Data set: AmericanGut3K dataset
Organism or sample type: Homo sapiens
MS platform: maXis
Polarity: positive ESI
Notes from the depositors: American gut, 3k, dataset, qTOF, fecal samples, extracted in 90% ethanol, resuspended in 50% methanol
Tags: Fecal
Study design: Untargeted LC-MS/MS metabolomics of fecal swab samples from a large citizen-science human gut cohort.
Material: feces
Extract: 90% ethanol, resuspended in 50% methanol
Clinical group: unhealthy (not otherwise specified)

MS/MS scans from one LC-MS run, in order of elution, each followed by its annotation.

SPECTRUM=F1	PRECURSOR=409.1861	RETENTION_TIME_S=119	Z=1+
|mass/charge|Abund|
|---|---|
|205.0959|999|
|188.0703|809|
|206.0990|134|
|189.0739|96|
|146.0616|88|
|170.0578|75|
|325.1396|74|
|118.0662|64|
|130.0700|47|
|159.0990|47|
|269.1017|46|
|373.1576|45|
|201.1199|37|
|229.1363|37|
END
The ion is C22H25N4O4+. Likely class: Indoles and derivatives. Estimated probability 0.98.
Peak formulas, by exact mass: 188.0703 C11H10NO2+; 205.0959 C11H13N2O2+; 269.1017 C14H13N4O2+; 325.1396 C20H21O4+ loss of C2H4N4

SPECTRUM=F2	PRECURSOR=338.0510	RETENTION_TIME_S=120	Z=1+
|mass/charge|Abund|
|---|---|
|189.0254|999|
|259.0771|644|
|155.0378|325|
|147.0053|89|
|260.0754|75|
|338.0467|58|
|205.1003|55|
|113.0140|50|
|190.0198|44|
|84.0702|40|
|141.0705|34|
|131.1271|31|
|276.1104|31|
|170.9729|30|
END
Level 3: C8H15N7O2S3 | [M+H]+ | famotidine or isomer | NC(N)=Nc1nc(CSCCC(N)=NS(N)(=O)=O)cs1. Class: Azoles.
Peak formulas, by exact mass: 155.0378 C5H7N4S+; 189.0254 C5H9N4S2+; 259.0771 C8H15N6S2+ loss of HNO2S; 338.0467 C8H16N7O2S3+ precursor

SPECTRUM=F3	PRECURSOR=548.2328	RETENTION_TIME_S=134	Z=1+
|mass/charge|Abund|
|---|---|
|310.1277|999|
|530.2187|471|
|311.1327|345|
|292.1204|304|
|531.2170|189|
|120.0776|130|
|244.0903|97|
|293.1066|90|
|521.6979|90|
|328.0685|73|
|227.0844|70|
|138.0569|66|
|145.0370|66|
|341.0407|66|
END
Formula only (level 4): C24H28F3N9O3, [M+H]+.
Peak formulas, by exact mass: 530.2187 C24H27F3N9O2+ loss of H2O

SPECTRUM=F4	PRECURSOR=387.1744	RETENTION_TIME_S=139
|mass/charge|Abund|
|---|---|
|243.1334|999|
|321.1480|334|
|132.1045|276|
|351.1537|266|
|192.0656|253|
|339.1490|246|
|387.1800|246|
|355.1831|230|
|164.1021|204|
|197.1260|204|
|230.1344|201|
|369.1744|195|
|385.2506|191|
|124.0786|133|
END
Not annotated.

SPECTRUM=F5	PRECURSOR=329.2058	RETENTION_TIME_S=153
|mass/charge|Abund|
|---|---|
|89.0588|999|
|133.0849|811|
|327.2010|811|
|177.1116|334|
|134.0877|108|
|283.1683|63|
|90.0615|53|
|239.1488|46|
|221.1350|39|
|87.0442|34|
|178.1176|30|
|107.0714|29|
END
No confident match or formula.
